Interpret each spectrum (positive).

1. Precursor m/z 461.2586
425.1739 14
398.1881 18
314.2060 30 C15H28N3O4+ (C5H9NO4 lost)
314.1873 12 C18H24N3O2+ (C2H13NO6 lost)
274.1130 11
261.1452 86 C11H21N2O5+
261.1319 35
252.1332 7 C12H18N3O3+
201.1250 66 C9H17N2O3+
185.1242 3
173.1288 100 C8H17N2O2+
159.0770 9 C6H11N2O3+
148.0570 17
128.1083 8
105.0649 7 C3H9N2O2+
86.0994 61
Annotation: Likely formula C20H36N4O8 ([M+H]+, ion C20H37N4O8+). (p = 0.97). Eluted at 398 s.

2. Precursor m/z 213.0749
213.0721 3
181.0524 7
167.0699 100 C9H11O3+ (CH2O2 lost)
152.0493 11
151.0380 6 C8H7O3+ (C2H6O2 lost)
140.0472 14 C7H8O3+•
139.0414 4
124.0543 2
123.0437 16 C7H7O2+ (C3H6O3 lost)
121.0270 2
107.0488 10 C7H7O+ (C3H6O4 lost)
106.0405 4
78.0473 9
77.0399 11
66.0504 2
65.0403 3
51.0270 5
Annotation: Likely formula C10H12O5 ([M+H]+, ion C10H13O5+). (p = 0.93). Eluted at 401 s.
Candidates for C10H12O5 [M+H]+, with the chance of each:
- COc1cc(CC(=O)O)cc(OC)c1O 0.49
- something else 0.51

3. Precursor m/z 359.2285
359.2244 4
341.2295 6
341.1278 4
298.1716 17
242.1486 13 C11H20N3O3+ (C5H11NO2 lost)
229.1150 5
228.1372 7
228.1282 5
225.1244 8 C11H17N2O3+ (C5H14N2O2 lost)
208.0943 5 C6H14N3O5+ (C10H17N lost)
197.1107 10
185.1279 45 C9H17N2O2+ (C7H14N2O3 lost)
183.1152 6
175.1041 32
171.1125 7 C8H15N2O2+ (C8H16N2O3 lost)
157.1331 100 C8H17N2O+
131.1175 4 C6H15N2O+
129.1015 22 C6H13N2O+
118.0863 10 C5H12NO2+
86.0974 89 C5H12N+
72.0814 14 C4H10N+
69.0708 7 C5H9+
Annotation: Likely formula C16H30N4O5 ([M+H]+, ion C16H31N4O5+). Likely class: Polypeptides. (p = 0.97). Eluted at 401 s.
Candidates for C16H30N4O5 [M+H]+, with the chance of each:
- CCC(C)C(NC(=O)C(C)N)C(=O)NCC(=O)NC(C(=O)O)C(C)C (in silico) 0.14
- CC(C)CC(N)C(=O)NC(C)C(=O)NCC(=O)NC(C(=O)O)C(C)C 0.05
- something else 0.81

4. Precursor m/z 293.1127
293.1143 36 C14H17N2O5+ (precursor)
275.1431 30
247.1351 3
202.0550 11
190.0529 8
182.0803 81 C9H12NO3+ (C5H5NO2 lost)
165.0538 23 C9H9O3+ (C5H8N2O2 lost)
164.0706 22 C9H10NO2+ (C5H7NO3 lost)
164.0565 8 C5H10NO5+ (C9H7N lost)
153.0555 5 C8H9O3+ (C6H8N2O2 lost)
149.0239 2
147.0498 7
136.0757 100 C8H10NO+ (C6H7NO4 lost)
129.0654 32 C5H9N2O2+ (C9H8O3 lost)
123.0426 4
121.9921 2
120.0770 11
119.0489 65 C8H7O+ (C6H10N2O4 lost)
98.0947 6
91.0552 84 C7H7+
84.0453 81 C4H6NO+
70.0676 14
Annotation: Composition C14H17N2O5+; not identified further. Likely class: Carboxylic acids and derivatives. (p = 0.98). Eluted at 402 s.

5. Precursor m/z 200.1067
200.1054 12 C13H14NO+ (precursor)
182.0803 9
180.0621 3
155.0671 7
154.0622 3
128.0567 4
105.0689 100 C8H9+ (C5H5NO lost)
103.0539 54 C8H7+ (C5H7NO lost)
102.0477 3
96.0438 4
79.0548 59 C6H7+ (C7H7NO lost)
77.0397 89 C6H5+ (C7H9NO lost)
51.0257 17
50.0176 5
Annotation: Composition C13H14NO+; not identified further. (p = 0.99). Eluted at 403 s.

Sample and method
Source given for the study: vinegar
Acquired on: Agilent 5977B,  TripleTOF5600
Run details: material: commercial vinegar
Project: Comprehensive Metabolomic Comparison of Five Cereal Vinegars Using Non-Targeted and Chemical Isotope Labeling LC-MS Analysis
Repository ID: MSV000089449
